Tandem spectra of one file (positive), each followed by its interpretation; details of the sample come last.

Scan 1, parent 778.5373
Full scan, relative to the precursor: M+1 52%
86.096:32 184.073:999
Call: C44H77NO8P+; most likely C44H76NO8P as [M+H]+. No structure assigned. Estimated probability 0.97. Retention 7.3 min. CE 30.

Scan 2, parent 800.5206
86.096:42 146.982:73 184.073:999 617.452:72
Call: Fragments: 617.452 C34H66O7P+, 184.073 C5H15NO4P+, 86.096 C5H12N+. C46H75NO8P+; most likely C46H74NO8P as [M+H]+. No structure assigned. Estimated probability 0.95. Retention 7.2 min. CE 30.

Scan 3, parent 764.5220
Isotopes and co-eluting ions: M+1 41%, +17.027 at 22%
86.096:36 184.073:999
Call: Ion formula probably C43H75NO8P+. Retention 7.2 min. CE 30.

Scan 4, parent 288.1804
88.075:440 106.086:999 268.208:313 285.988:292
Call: Fragments: 106.086 C4H12NO2+, 88.075 C4H10NO+. The ion is C14H26NO5+. Estimated probability 0.93. Retention 7.2 min. CE 30.

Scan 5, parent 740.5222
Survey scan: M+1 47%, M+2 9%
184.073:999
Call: Ion formula probably C41H75NO8P+. Retention 7.2 min. CE 30.

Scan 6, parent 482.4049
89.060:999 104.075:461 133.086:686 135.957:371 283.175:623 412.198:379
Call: C25H56NO7+; most likely C25H52O7 as [M+NH4]+. No structure assigned. Class: Organooxygen compounds. Estimated probability 0.94. Retention 7.3 min. CE 30.
Structure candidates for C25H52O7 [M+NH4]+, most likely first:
- 30% CCCCCCCCCCCCCOCCOCCOCCOCCOCCOCCO
- 4% CCCCCCCCCCCC(C)OCCOCCOCCOCCOCCOCCO (in silico)
- 3% CC(C)CCCCCCCCCCOCCOCCOCCOCCOCCOCCO
- 63% none of these

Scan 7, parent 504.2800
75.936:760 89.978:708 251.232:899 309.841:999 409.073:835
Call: Not annotated. Retention 7.3 min. CE 30.

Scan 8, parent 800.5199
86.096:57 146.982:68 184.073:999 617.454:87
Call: Fragments: 184.073 C5H15NO4P+, 86.096 C5H12N+. C46H75NO8P+; most likely C46H74NO8P as [M+H]+. No structure assigned. Class: Glycerophospholipids. Estimated probability 0.95. Retention 7.3 min. CE 30.

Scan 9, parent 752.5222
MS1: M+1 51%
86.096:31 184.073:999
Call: C42H75NO8P+; most likely C42H74NO8P as [M+H]+. No structure assigned. Estimated probability 0.99. Retention 7.1 min. CE 30.

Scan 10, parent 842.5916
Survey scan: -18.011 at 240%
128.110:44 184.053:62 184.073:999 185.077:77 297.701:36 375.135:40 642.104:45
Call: The ion is C46H85NO10P+. Estimated probability 0.96. Retention 7.2 min. CE 30.

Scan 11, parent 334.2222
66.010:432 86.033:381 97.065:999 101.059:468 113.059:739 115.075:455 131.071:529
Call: Assigned ions: 131.071 C6H11O3+, 113.059 C6H9O2+, 97.065 C6H9O+. The ion is C16H32NO6+. Estimated probability 0.95. Retention 7.1 min. CE 30.

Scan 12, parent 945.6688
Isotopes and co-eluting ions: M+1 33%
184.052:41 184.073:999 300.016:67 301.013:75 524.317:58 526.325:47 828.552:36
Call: Unassigned. Retention 7.2 min. CE 30.

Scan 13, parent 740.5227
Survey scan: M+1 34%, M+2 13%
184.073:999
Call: Ion formula probably C41H75NO8P+. Retention 7.1 min. CE 30.

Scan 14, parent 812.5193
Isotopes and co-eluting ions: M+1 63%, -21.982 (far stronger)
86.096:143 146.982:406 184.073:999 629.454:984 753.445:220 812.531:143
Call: Assigned ions: 753.445 C42H67NaO8P+, 146.982 C2H5NaO4P+, 86.096 C5H12N+. The ion is C45H76NNaO8P+. Estimated probability 0.98. Retention 7.2 min. CE 30.

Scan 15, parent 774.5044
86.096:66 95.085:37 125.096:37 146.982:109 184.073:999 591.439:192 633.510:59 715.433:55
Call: Peaks explained: 591.439 C39H59O4+, 146.982 C2H5NaO4P+, 86.096 C5H12N+. The ion is C42H74NNaO8P+. Class: Glycerophospholipids. Estimated probability 0.96. Retention 7.2 min. CE 30.

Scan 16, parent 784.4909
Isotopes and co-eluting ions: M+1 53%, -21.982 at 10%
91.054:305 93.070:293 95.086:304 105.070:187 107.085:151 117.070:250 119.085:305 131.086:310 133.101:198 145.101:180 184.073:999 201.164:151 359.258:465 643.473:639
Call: Fragment formulas: 359.258 C23H35O3+, 184.073 C5H15NO4P+. The ion is C45H71NO8P+. Estimated probability 0.99. Retention 7.1 min. CE 30.

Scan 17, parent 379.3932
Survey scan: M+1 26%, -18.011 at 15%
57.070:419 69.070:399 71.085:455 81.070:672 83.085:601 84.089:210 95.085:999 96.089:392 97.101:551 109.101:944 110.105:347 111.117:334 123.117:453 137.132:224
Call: Peaks explained: 109.101 C8H13+, 95.085 C7H11+. The ion is C26H51O+. Estimated probability 0.95. Retention 7.3 min. CE 30.
Structure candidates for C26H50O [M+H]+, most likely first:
- 42% hexacos-3-en-2-one, CCCCCCCCCCCCCCCCCCCCCCC=CC(C)=O
- 58% none of these

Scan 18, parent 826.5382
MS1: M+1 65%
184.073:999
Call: [M+H]+ of PC 40:10, C48H76NO8P. Estimated probability 0.99. Retention 7.2 min. CE 30.

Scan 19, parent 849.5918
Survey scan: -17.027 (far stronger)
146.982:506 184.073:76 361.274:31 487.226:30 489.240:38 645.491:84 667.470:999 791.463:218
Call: Unknown. Retention 7.3 min. CE 30.

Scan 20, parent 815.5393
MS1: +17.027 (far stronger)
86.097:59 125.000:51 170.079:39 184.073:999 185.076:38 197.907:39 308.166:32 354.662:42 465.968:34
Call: No confident match or formula. Retention 7.3 min. CE 30.

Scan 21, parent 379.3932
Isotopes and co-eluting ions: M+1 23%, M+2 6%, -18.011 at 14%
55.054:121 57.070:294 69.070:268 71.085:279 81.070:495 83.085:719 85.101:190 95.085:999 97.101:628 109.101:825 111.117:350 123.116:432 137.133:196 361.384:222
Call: Fragment formulas: 109.101 C8H13+, 97.101 C7H13+, 95.085 C7H11+, 83.085 C6H11+. The ion is C26H51O+. Estimated probability 0.95. Retention 7.3 min. CE 30.

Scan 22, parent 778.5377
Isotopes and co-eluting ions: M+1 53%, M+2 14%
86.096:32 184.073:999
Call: C44H77NO8P+; most likely C44H76NO8P as [M+H]+. No structure assigned. Class: Glycerophospholipids. Estimated probability 0.97. Retention 7.2 min. CE 30.

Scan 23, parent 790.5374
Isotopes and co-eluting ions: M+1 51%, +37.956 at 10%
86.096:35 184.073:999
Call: Ion formula probably C45H77NO8P+. Retention 7.2 min. CE 30.

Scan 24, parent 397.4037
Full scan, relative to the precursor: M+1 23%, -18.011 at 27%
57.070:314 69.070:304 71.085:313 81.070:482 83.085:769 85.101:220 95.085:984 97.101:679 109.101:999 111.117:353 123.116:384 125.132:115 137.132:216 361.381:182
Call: Peaks explained: 123.116 C9H15+, 109.101 C8H13+, 97.101 C7H13+, 95.085 C7H11+, 83.085 C6H11+, 81.070 C6H9+. The ion is C26H53O2+. Class: Fatty Acyls. Estimated probability 1.00. Retention 7.3 min. CE 30.

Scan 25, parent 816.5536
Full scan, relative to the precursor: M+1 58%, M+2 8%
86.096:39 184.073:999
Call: Ion formula probably C47H79NO8P+. Retention 7.3 min. CE 30.

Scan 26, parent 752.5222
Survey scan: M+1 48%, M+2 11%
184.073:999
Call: C42H75NO8P+; most likely C42H74NO8P as [M+H]+. No structure assigned. Class: Glycerophospholipids. Estimated probability 0.99. Retention 7.2 min. CE 30.

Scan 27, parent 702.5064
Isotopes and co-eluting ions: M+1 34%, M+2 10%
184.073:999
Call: Fragments are those of a phosphatidylcholine. Mass fits PC 30:2, C38H72NO8P, as [M+H]+. Retention 7.2 min. CE 30.

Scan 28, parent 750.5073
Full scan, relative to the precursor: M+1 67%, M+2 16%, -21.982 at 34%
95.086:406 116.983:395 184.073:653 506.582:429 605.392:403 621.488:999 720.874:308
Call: Fragment formulas: 621.488 C41H65O4+, 184.073 C5H15NO4P+, 95.086 C7H11+. Level 3: PC 34:6 | C42H72NO8P | [M+H]+. Retention 7.2 min. CE 30.

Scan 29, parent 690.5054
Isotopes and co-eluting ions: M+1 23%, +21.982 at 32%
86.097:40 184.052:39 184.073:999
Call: Main product ions: 184.073 C5H15NO4P+, 86.097 C5H12N+. Lipid: PC 29:1 (C37H72NO8P, [M+H]+). Retention 7.2 min. CE 30.

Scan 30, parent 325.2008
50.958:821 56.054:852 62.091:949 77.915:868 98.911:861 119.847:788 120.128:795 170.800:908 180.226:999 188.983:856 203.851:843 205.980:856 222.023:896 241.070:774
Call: No confident match or formula. Retention 7.3 min. CE 30.

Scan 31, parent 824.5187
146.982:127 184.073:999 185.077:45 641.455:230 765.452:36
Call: The ion is C46H76NNaO8P+. Class: Glycerophospholipids. This ion alone may not settle the call. Estimated probability 0.92. Retention 7.2 min. CE 30.

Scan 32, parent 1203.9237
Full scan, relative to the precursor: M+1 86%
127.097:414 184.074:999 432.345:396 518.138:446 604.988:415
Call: Unassigned. Retention 7.1 min. CE 30.

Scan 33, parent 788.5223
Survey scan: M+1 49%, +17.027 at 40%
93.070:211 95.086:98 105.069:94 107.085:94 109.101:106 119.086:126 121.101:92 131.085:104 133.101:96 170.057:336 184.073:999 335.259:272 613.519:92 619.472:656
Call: Fragment formulas: 619.472 C41H63O4+, 184.073 C5H15NO4P+, 170.057 C4H13NO4P+, 93.070 C7H9+. The ion is C45H75NO8P+. Estimated probability 1.00. Retention 7.2 min. CE 30.

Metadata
Organism: Caenorhabditis elegans
Acquired on: Thermo Orbitrap ID-X Tribrid
Material: whole worms (day 1 adults)
Medium: NGM plates with OP50, 51 mM NaCl
Time: day 1 adult
Method: positive mode lipidomics, C18
Genotype: wild type
This injection: sample source: C.Elegans tissue
Project: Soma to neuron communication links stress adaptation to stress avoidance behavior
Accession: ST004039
